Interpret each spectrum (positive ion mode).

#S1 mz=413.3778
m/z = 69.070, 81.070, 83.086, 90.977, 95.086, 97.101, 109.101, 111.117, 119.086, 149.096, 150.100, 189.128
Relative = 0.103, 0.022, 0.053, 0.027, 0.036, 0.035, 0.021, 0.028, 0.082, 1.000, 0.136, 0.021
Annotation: Composition C29H49O+; not identified further. Class: Prenol lipids. tR 418 s.
Peaks:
- 69.070: C5H9+
- 83.086: C6H11+
- 119.086: C9H11+
- 149.096: C10H13O+

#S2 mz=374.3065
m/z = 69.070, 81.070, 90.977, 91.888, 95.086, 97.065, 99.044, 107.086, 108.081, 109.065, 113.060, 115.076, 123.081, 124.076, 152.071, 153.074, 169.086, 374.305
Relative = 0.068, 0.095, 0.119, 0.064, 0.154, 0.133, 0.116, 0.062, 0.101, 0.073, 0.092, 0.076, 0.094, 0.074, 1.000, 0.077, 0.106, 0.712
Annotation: Composition C24H40NO2+; not identified further. tR 429 s.
Peaks:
- 69.070: C5H9+
- 81.070: C6H9+
- 95.086: C7H11+
- 97.065: C6H9O+
- 99.044: C5H7O2+
- 107.086: C8H11+
- 108.081: C7H10N+
- 109.065: C7H9O+
- 113.060: C6H9O2+
- 115.076: C6H11O2+
- 123.081: C8H11O+
- 124.076: C7H10NO+
- 152.071: C8H10NO2+
- 374.305: C24H40NO2+ precursor

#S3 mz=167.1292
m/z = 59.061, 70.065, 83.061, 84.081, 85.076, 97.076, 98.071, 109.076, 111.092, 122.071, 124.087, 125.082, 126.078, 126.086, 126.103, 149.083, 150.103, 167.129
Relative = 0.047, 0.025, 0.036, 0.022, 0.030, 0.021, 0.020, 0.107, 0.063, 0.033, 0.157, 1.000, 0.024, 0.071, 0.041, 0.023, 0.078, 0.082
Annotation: Composition C8H15N4+; not identified further. tR 492 s.
Peaks:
- 59.061: C2H7N2+
- 109.076: C6H9N2+
- 111.092: C6H11N2+
- 124.087: C6H10N3+
- 125.082: C5H9N4+
- 126.103: C6H12N3+
- 150.103: C8H12N3+
- 167.129: C8H15N4+ precursor

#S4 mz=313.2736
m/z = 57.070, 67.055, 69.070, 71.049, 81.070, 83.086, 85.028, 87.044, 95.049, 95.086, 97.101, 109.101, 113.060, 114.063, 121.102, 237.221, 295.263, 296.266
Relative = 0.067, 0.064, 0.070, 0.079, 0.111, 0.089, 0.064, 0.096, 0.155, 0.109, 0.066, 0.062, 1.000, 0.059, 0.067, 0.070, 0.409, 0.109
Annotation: Composition C19H37O3+; not identified further. tR 377 s.
Peaks:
- 57.070: C4H9+
- 67.055: C5H7+
- 69.070: C5H9+
- 71.049: C4H7O+
- 81.070: C6H9+
- 83.086: C6H11+
- 85.028: C4H5O2+
- 87.044: C4H7O2+
- 95.049: C6H7O+
- 95.086: C7H11+
- 97.101: C7H13+
- 109.101: C8H13+
- 113.060: C6H9O2+
- 121.102: C9H13+
- 237.221: C16H29O+
- 295.263: C19H35O2+

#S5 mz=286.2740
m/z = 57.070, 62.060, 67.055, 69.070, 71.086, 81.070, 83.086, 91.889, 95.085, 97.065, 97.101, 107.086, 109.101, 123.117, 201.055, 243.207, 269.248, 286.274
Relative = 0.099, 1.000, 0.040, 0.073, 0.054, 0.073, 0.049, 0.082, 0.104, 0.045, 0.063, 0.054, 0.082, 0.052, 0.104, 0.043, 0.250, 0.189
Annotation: [M+H]+ of NAE 15:0, C17H35NO2 (rule-based lipid annotation). tR 351 s.
Peaks:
- 57.070: C4H9+
- 62.060: C2H8NO+
- 67.055: C5H7+
- 69.070: C5H9+
- 71.086: C5H11+
- 81.070: C6H9+
- 83.086: C6H11+
- 95.085: C7H11+
- 97.065: C6H9O+
- 97.101: C7H13+
- 107.086: C8H11+
- 109.101: C8H13+
- 123.117: C9H15+
- 269.248: C17H33O2+
- 286.274: C17H36NO2+ precursor

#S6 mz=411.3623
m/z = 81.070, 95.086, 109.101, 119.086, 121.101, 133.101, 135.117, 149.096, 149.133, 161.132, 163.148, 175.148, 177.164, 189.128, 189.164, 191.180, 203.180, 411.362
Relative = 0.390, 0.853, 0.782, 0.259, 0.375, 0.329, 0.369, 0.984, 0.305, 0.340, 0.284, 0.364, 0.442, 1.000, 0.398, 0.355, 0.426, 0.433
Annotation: Composition C29H47O+; not identified further. tR 404 s.
Peaks:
- 81.070: C6H9+
- 95.086: C7H11+
- 109.101: C8H13+
- 119.086: C9H11+
- 121.101: C9H13+
- 133.101: C10H13+
- 135.117: C10H15+
- 149.096: C10H13O+
- 149.133: C11H17+
- 161.132: C12H17+
- 163.148: C12H19+
- 175.148: C13H19+
- 177.164: C13H21+
- 189.128: C13H17O+
- 189.164: C14H21+
- 191.180: C14H23+
- 203.180: C15H23+
- 411.362: C29H47O+ precursor

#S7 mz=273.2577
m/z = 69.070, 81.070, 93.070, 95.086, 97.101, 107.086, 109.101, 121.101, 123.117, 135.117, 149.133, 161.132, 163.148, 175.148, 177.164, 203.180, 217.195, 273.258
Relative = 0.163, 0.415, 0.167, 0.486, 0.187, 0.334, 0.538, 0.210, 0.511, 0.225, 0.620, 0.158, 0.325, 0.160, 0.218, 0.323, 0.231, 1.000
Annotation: Composition C20H33+; not identified further. tR 348 s.
Peaks:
- 69.070: C5H9+
- 81.070: C6H9+
- 93.070: C7H9+
- 95.086: C7H11+
- 97.101: C7H13+
- 107.086: C8H11+
- 109.101: C8H13+
- 121.101: C9H13+
- 123.117: C9H15+
- 135.117: C10H15+
- 149.133: C11H17+
- 161.132: C12H17+
- 163.148: C12H19+
- 175.148: C13H19+
- 177.164: C13H21+
- 203.180: C15H23+
- 217.195: C16H25+
- 273.258: C20H33+ precursor

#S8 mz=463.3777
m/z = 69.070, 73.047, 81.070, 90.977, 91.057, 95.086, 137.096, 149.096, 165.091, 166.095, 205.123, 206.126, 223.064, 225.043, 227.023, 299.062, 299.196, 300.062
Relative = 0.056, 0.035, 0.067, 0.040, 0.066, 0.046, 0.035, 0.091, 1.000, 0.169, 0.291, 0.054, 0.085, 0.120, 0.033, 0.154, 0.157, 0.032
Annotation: C29H51O4+; most likely C29H50O4 as [M+H]+. No structure assigned. Class: Prenol lipids. tR 388 s.
Candidates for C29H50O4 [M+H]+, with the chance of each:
- 30% Cc1c(C)c2c(c(C)c1O)CCC(C)(CCCC(C)CCCC(C)(O)CCCC(C)(C)O)O2
- 8% Cc1c(C)c2c(c(C)c1O)CCC(C)(CCCC(C)CC(O)CC(C)CCCC(C)(C)O)O2
- 4% Cc1c(C)c2c(c(C)c1O)CC(OO)C(C)(CCCC(C)CCCC(C)CCCC(C)C)O2
- 58% something else
Peaks:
- 69.070: C5H9+
- 81.070: C6H9+
- 95.086: C7H11+
- 149.096: C10H13O+
- 165.091: C10H13O2+
- 205.123: C13H17O2+

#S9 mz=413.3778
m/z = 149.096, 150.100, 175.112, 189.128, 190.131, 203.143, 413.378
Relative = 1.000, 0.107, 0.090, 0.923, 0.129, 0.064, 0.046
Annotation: Composition C29H49O+; not identified further. Class: Prenol lipids. tR 394 s.
Peaks:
- 149.096: C10H13O+
- 175.112: C12H15O+
- 189.128: C13H17O+
- 203.143: C14H19O+
- 413.378: C29H49O+ precursor

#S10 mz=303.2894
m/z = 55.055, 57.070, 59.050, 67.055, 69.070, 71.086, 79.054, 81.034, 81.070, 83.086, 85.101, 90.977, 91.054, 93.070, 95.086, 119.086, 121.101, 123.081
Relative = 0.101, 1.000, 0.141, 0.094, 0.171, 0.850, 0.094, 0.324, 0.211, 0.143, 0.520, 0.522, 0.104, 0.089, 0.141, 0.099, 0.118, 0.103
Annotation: C18H39O3+; most likely C18H38O3 as [M+H]+. No structure assigned. tR 408 s.
Peaks:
- 55.055: C4H7+
- 57.070: C4H9+
- 59.050: C3H7O+
- 67.055: C5H7+
- 69.070: C5H9+
- 71.086: C5H11+
- 79.054: C6H7+
- 81.070: C6H9+
- 83.086: C6H11+
- 85.101: C6H13+
- 93.070: C7H9+
- 95.086: C7H11+
- 121.101: C9H13+

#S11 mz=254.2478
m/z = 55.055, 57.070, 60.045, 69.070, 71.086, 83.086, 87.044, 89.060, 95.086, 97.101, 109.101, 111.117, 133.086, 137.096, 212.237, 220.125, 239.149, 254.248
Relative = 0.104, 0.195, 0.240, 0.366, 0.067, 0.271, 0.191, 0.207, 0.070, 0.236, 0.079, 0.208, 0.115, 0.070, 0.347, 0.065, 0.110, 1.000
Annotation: Composition C16H32NO+; not identified further. tR 493 s.
Candidates, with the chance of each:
- 18% N-(3-hydroxytetradecan-2-yl)acetamide, CCCCCCCCCCCC(O)C(C)NC(C)=O as [M+H-H2O]+
- 14% N-[(Z)-tetradec-9-enyl]acetamide, CCCCC=CCCCCCCCCNC(C)=O as [M+H]+
- 68% something else
Peaks:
- 55.055: C4H7+
- 57.070: C4H9+
- 60.045: C2H6NO+
- 69.070: C5H9+
- 71.086: C5H11+
- 83.086: C6H11+
- 95.086: C7H11+
- 97.101: C7H13+
- 109.101: C8H13+
- 111.117: C8H15+
- 137.096: C9H13O+
- 212.237: C14H30N+
- 254.248: C16H32NO+ precursor

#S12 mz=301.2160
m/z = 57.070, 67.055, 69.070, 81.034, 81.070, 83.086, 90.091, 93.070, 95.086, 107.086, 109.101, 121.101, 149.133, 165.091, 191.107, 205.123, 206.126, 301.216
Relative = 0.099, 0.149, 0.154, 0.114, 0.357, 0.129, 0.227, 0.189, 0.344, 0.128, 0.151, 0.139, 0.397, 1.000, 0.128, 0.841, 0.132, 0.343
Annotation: Composition C20H29O2+; not identified further. tR 359 s.
Peaks:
- 57.070: C4H9+
- 67.055: C5H7+
- 69.070: C5H9+
- 81.034: C5H5O+
- 81.070: C6H9+
- 83.086: C6H11+
- 93.070: C7H9+
- 95.086: C7H11+
- 107.086: C8H11+
- 109.101: C8H13+
- 121.101: C9H13+
- 149.133: C11H17+
- 165.091: C10H13O2+
- 191.107: C12H15O2+
- 205.123: C13H17O2+
- 301.216: C20H29O2+ precursor

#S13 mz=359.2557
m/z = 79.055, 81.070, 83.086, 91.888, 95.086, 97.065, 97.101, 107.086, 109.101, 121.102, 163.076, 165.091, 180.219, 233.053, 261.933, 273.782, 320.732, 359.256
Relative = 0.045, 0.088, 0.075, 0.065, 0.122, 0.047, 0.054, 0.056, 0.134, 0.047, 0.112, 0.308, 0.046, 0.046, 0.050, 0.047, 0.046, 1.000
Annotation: Composition C21H36NaO3+; not identified further. This ion alone may not settle the call. tR 361 s.
Peaks:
- 79.055: C6H7+
- 81.070: C6H9+
- 83.086: C6H11+
- 95.086: C7H11+
- 97.065: C6H9O+
- 97.101: C7H13+
- 107.086: C8H11+
- 109.101: C8H13+
- 121.102: C9H13+
- 163.076: C10H11O2+
- 165.091: C10H13O2+
- 359.256: C21H36NaO3+ precursor

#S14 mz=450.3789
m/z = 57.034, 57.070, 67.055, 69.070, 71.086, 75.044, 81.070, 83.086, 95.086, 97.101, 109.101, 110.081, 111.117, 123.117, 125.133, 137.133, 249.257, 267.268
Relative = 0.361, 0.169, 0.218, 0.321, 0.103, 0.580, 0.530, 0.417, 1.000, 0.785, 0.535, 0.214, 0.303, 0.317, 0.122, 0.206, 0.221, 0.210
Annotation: C24H52NO6+; most likely C24H48O6 as [M+NH4]+. No structure assigned. tR 357 s.
Peaks:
- 57.034: C3H5O+
- 57.070: C4H9+
- 67.055: C5H7+
- 69.070: C5H9+
- 71.086: C5H11+
- 75.044: C3H7O2+
- 81.070: C6H9+
- 83.086: C6H11+
- 95.086: C7H11+
- 97.101: C7H13+
- 109.101: C8H13+
- 111.117: C8H15+
- 123.117: C9H15+
- 125.133: C9H17+
- 137.133: C10H17+

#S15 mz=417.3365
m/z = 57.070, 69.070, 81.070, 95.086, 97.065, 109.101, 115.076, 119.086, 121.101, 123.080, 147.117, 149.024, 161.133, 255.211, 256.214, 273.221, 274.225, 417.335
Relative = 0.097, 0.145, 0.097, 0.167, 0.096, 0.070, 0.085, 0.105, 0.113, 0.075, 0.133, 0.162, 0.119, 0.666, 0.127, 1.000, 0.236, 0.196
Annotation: Formula C27H44O3, ion [M+H]+. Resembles Tigogenin (CC1CCC2(OC1)OC1CC3C4CCC5CC(O)CCC5(C)C4CCC3(C)C1C2C) but not peak for peak; possibly an isomer. Compound class: Prenol lipids. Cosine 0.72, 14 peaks. tR 425 s.
Peaks:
- 69.070: C5H9+
- 81.070: C6H9+
- 95.086: C7H11+
- 97.065: C6H9O+
- 109.101: C8H13+
- 115.076: C6H11O2+
- 121.101: C9H13+
- 147.117: C11H15+
- 161.133: C12H17+
- 255.211: C19H27+
- 273.221: C19H29O+
- 417.335: C27H45O3+ precursor

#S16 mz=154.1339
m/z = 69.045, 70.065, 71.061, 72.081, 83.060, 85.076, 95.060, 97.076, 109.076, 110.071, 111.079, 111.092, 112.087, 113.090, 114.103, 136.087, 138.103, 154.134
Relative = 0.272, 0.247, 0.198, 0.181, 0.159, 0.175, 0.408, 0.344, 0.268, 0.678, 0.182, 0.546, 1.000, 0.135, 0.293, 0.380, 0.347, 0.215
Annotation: C8H16N3+; most likely C8H15N3 as [M+H]+. No structure assigned. tR 470 s.
Peaks:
- 69.045: C3H5N2+
- 70.065: C4H8N+
- 71.061: C3H7N2+
- 72.081: C4H10N+
- 83.060: C4H7N2+
- 85.076: C4H9N2+
- 95.060: C5H7N2+
- 97.076: C5H9N2+
- 109.076: C6H9N2+
- 110.071: C5H8N3+
- 111.092: C6H11N2+
- 112.087: C5H10N3+
- 114.103: C5H12N3+
- 138.103: C7H12N3+
- 154.134: C8H16N3+ precursor

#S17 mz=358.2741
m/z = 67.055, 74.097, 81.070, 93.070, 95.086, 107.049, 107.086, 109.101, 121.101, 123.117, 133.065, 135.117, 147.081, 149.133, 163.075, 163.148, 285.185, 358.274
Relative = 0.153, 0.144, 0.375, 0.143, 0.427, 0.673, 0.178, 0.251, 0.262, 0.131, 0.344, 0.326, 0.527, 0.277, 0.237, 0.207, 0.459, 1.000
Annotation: C23H36NO2+; most likely C23H35NO2 as [M+H]+. No structure assigned. tR 343 s.
Candidates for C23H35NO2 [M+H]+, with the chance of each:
- 21% CC(C)CNC(=O)C=CC=CCCCCCCCCc1ccc(O)cc1 (in silico)
- 79% something else
Peaks:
- 67.055: C5H7+
- 74.097: C4H12N+
- 81.070: C6H9+
- 93.070: C7H9+
- 95.086: C7H11+
- 107.049: C7H7O+
- 107.086: C8H11+
- 109.101: C8H13+
- 121.101: C9H13+
- 123.117: C9H15+
- 133.065: C9H9O+
- 135.117: C10H15+
- 147.081: C10H11O+
- 149.133: C11H17+
- 163.075: C10H11O2+
- 163.148: C12H19+
- 285.185: C19H25O2+
- 358.274: C23H36NO2+ precursor

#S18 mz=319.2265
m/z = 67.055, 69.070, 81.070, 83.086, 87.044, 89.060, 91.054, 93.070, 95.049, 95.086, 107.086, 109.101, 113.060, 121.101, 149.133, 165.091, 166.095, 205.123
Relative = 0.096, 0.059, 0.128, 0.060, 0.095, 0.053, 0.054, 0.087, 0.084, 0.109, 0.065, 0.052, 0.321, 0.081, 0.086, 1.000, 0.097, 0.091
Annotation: C20H31O3+; most likely C20H30O3 as [M+H]+. No structure assigned. tR 358 s.
Peaks:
- 67.055: C5H7+
- 69.070: C5H9+
- 81.070: C6H9+
- 83.086: C6H11+
- 87.044: C4H7O2+
- 91.054: C7H7+
- 93.070: C7H9+
- 95.049: C6H7O+
- 95.086: C7H11+
- 107.086: C8H11+
- 109.101: C8H13+
- 113.060: C6H9O2+
- 121.101: C9H13+
- 149.133: C11H17+
- 165.091: C10H13O2+
- 205.123: C13H17O2+

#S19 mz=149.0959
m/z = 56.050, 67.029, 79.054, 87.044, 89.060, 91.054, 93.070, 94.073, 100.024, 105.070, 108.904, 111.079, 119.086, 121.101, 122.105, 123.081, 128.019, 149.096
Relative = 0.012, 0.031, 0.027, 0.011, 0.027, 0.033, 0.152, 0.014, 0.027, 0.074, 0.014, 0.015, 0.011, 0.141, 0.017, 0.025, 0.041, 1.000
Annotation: Composition C10H13O+; not identified further. tR 393 s.
Candidates, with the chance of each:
- 21% Mesitaldehyde, Cc1cc(C)c(C=O)c(C)c1 as [M+H]+
- 4% durohydroquinone, Cc1c(C)c(O)c(C)c(C)c1O as [M+H-H2O]+
- 4% 2,4,5-trimethylbenzaldehyde, Cc1cc(C)c(C=O)cc1C as [M+H]+
- 71% something else
Peaks:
- 79.054: C6H7+
- 91.054: C7H7+
- 93.070: C7H9+
- 105.070: C8H9+
- 119.086: C9H11+
- 121.101: C9H13+
- 123.081: C8H11O+
- 149.096: C10H13O+ precursor

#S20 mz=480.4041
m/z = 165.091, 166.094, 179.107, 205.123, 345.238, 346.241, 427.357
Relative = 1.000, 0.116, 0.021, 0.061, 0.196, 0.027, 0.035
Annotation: C29H54NO4+; most likely C29H50O4 as [M+NH4]+. No structure assigned. Class: Prenol lipids. tR 358 s.
Candidates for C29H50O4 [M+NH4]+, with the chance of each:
- 30% Cc1c(C)c2c(c(C)c1O)CCC(C)(CCCC(C)CCCC(C)(O)CCCC(C)(C)O)O2
- 5% Cc1c(C)c2c(c(C)c1O)CCC(C)(CCCC(C)CC(O)CC(C)CCCC(C)(C)O)O2
- 65% something else
Peaks:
- 165.091: C10H13O2+
- 205.123: C13H17O2+

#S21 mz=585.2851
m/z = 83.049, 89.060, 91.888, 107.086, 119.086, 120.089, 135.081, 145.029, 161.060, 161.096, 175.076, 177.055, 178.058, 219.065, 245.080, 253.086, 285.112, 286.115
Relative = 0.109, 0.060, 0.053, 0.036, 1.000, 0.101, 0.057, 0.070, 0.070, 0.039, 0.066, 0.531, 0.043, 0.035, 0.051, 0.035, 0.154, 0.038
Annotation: C36H41O7+; most likely C36H40O7 as [M+H]+. No structure assigned. Class: Diarylheptanoids. tR 342 s.
Candidates, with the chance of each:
- 8% COc1cc(C=CC(=O)CC(=O)C=Cc2ccc(OC3C=C(C)C(O)CC3C(C)CC(=O)C=C(C)C)c(OC)c2)ccc1O as [M+H-H2O]+
- 6% COc1cc(C=CC(=O)C=C(O)C=Cc2ccc(OC3C=C(C)C=CC3C(C)CC(=O)C=C(C)C)c(OC)c2)ccc1O as [M+H]+ (in silico)
- 4% COc1cc(C=CC(=O)CC(=O)C=Cc2ccc(OC3CC(C(C)CC(=O)C=C(C)C)C=CC3(C)O)c(OC)c2)ccc1O as [M+H-H2O]+
- 82% something else
Peaks:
- 83.049: C5H7O+
- 119.086: C9H11+
- 135.081: C9H11O+
- 145.029: C9H5O2+
- 161.060: C10H9O2+
- 175.076: C11H11O2+
- 177.055: C10H9O3+
- 245.080: C14H13O4+
- 285.112: C17H17O4+

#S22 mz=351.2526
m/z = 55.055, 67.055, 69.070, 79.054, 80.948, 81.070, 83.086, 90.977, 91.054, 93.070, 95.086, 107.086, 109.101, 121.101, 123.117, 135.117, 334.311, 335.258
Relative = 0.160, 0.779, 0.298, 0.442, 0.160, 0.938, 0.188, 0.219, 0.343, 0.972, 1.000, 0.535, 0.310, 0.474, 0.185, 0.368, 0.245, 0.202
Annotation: Composition C21H35O4+; not identified further. tR 350 s.
Peaks:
- 55.055: C4H7+
- 67.055: C5H7+
- 69.070: C5H9+
- 79.054: C6H7+
- 81.070: C6H9+
- 83.086: C6H11+
- 91.054: C7H7+
- 93.070: C7H9+
- 95.086: C7H11+
- 107.086: C8H11+
- 109.101: C8H13+
- 121.101: C9H13+
- 123.117: C9H15+
- 135.117: C10H15+
